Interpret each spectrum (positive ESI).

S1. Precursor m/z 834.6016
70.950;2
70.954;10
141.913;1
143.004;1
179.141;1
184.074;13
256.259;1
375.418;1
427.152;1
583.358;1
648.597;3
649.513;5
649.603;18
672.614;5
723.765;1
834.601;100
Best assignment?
Fragments: 649.513 C36H74O7P+, 648.597 C41H78NO4+, 184.074 C5H15NO4P+. Level 3: PC 40:6 | C48H84NO8P | [M+H]+. Eluted at 19.2 min.

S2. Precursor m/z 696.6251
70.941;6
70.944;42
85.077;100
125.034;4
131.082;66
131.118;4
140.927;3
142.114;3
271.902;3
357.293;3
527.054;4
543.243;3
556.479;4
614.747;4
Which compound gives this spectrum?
No confident match or formula. Eluted at 19.2 min.

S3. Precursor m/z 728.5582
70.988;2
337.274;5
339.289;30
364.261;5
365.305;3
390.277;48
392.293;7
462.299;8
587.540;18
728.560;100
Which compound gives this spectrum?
Peaks explained: 587.540 C39H71O3+, 462.299 C23H45NO6P+, 365.305 C23H41O3+, 339.289 C21H39O3+, 337.274 C21H37O3+. Ion C41H79NO7P+, likely [M+H]+ of C41H78NO7P; structure open. Class: Glycerophospholipids. Estimated probability 0.97. Eluted at 19.2 min.

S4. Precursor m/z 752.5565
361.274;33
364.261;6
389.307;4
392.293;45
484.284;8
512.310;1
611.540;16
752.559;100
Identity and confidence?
Peaks explained: 611.540 C41H71O3+, 361.274 C23H37O3+. Lipid PE O-38:5 (C43H78NO7P, [M+H]+); chains and positions are not fixed. Estimated probability 0.97. Eluted at 19.2 min.

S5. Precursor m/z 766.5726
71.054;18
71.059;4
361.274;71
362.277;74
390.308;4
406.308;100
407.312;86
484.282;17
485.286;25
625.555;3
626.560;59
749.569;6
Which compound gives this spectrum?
Peaks explained: 626.560 C38H77NO3P+, 484.282 C25H43NO6P+, 361.274 C23H37O3+. Ion formula C44H81NO7P+; adduct and structure open. Class: Glycerophospholipids. Estimated probability 0.90. Eluted at 19.2 min.

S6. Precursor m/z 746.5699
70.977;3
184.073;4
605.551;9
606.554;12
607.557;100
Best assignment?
Fragment formulas: 606.554 C35H77NO4P+, 605.551 C39H73O4+. Lipid PE 36:1 (C41H80NO8P, [M+H]+); chains and positions are not fixed. Estimated probability 0.96. Eluted at 19.3 min.

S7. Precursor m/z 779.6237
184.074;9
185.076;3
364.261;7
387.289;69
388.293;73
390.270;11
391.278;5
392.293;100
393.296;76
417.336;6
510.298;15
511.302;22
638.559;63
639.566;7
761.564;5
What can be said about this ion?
Unknown. Eluted at 19.3 min.

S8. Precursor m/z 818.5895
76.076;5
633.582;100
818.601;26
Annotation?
Fragment formulas: 633.582 C41H77O4+, 76.076 C3H10NO+. PS 38:1, C44H84NO10P, [M+H]+; phosphatidylserine by its class-specific fragments. Sum composition; the individual chains are not resolved. Eluted at 19.3 min.

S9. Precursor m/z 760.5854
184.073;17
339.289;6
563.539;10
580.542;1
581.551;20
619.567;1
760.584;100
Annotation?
Fragments: 581.551 C37H73O4+, 184.073 C5H15NO4P+. Ion formula C42H83NO8P+; adduct and structure open. Class: Glycerophospholipids. Estimated probability 0.98. Eluted at 19.3 min.

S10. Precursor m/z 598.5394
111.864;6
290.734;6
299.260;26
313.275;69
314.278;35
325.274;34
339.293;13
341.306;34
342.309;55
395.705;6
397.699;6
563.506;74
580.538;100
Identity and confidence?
Assigned ions: 563.506 C36H67O4+, 341.306 C21H41O3+, 325.274 C20H37O3+, 313.275 C19H37O3+. DG 33:1, C36H68O5, [M+NH4]+; diacylglycerol by its class-specific fragments. Sum composition; the individual chains are not resolved. Eluted at 19.4 min.

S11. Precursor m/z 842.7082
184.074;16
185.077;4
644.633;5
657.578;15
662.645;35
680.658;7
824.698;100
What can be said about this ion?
Fragments: 824.698 C49H94NO8+, 680.658 C43H86NO4+, 662.645 C43H84NO3+, 644.633 C43H82NO2+. Ion C49H96NO9+, likely [M+H]+ of C49H95NO9; structure open. Estimated probability 0.96. Eluted at 19.4 min.

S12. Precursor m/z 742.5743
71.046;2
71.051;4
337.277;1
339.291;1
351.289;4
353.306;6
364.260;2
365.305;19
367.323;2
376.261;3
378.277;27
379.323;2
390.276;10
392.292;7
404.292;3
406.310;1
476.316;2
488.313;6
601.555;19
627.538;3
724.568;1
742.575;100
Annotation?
Peaks explained: 601.555 C40H73O3+, 365.305 C23H41O3+, 353.306 C22H41O3+. Ion C42H81NO7P+, likely [M+H]+ of C42H80NO7P; structure open. Class: Glycerophospholipids. Estimated probability 0.96. Eluted at 19.4 min.

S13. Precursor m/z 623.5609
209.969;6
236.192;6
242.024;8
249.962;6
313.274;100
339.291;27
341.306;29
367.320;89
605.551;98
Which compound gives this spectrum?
Main product ions: 605.551 C39H73O4+, 367.320 C23H43O3+, 341.306 C21H41O3+, 313.274 C19H37O3+. Ion C39H75O5+, likely [M+H]+ of C39H74O5; structure open. Class: Glycerolipids. Estimated probability 0.95. Eluted at 19.4 min.

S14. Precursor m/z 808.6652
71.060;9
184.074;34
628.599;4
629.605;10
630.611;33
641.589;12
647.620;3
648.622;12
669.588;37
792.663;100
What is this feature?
Unassigned. Eluted at 19.4 min.

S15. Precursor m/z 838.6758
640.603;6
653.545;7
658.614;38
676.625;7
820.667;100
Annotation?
Main product ions: 820.667 C49H90NO8+, 676.625 C43H82NO4+, 658.614 C43H80NO3+, 640.603 C43H78NO2+. Ion C49H92NO9+, likely [M+H]+ of C49H91NO9; structure open. Class: Sphingolipids. Estimated probability 0.94. Eluted at 19.4 min.

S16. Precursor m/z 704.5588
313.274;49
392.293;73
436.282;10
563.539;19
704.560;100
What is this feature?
Fragments: 563.539 C37H71O3+, 436.282 C21H43NO6P+, 392.293 C20H43NO4P+, 313.274 C19H37O3+. Ion C39H79NO7P+, likely [M+H]+ of C39H78NO7P; structure open. Class: Glycerophospholipids. Estimated probability 0.99. Eluted at 19.5 min.

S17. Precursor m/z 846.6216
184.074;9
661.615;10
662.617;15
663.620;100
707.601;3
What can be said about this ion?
Fragments: 662.617 C39H85NO4P+, 661.615 C43H81O4+, 184.074 C5H15NO4P+. Lipid PS 40:1 (C46H88NO10P, [M+H]+); chains and positions are not fixed. Estimated probability 0.93. Eluted at 19.5 min.

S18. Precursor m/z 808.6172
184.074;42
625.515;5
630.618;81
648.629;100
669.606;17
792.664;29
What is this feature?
Unknown. Eluted at 19.5 min.

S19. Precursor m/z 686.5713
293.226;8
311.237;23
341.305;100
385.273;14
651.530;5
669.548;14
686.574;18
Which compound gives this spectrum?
Main product ions: 669.548 C43H73O5+, 651.530 C43H71O4+, 385.273 C25H37O3+, 341.305 C21H41O3+, 311.237 C22H31O+, 293.226 C22H29+. Head-group and chain ions give diacylglycerol: DG 18:0_22:6, C43H72O5, [M+NH4]+. Eluted at 19.5 min.

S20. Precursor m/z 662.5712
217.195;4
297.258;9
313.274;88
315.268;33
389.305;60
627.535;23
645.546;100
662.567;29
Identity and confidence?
Main product ions: 645.546 C41H73O5+, 313.274 C19H37O3+. [M+NH4]+ of DG 16:0_22:4, C41H72O5 (rule-based lipid annotation). Double-bond positions are not determined. Eluted at 19.6 min.

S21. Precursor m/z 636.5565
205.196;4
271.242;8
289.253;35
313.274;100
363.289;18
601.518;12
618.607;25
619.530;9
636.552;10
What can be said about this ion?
Peaks explained: 619.530 C39H71O5+, 601.518 C39H69O4+, 363.289 C23H39O3+, 313.274 C19H37O3+, 289.253 C20H33O+, 271.242 C20H31+. Level 3: DG 16:0_20:3 | C39H70O5 | [M+NH4]+. Eluted at 19.6 min.

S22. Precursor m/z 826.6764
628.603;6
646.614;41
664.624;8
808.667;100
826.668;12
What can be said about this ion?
Fragment formulas: 808.667 C48H90NO8+, 664.624 C42H82NO4+, 646.614 C42H80NO3+, 628.603 C42H78NO2+. Ion C48H92NO9+, likely [M+H]+ of C48H91NO9; structure open. Estimated probability 0.97. Eluted at 19.6 min.

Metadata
Sample origin: Mus musculus
MS platform: Q Exactive
Preparation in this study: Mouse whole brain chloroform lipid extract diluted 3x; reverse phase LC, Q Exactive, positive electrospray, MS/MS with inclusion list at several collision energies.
Material: whole brain
Genotype: wild type
Extract: chloroform lipid extract, 3x diluted
Project: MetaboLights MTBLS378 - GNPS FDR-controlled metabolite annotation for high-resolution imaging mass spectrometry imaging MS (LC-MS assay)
Keywords: GNPS Metabolomics MetaboLights
Accession: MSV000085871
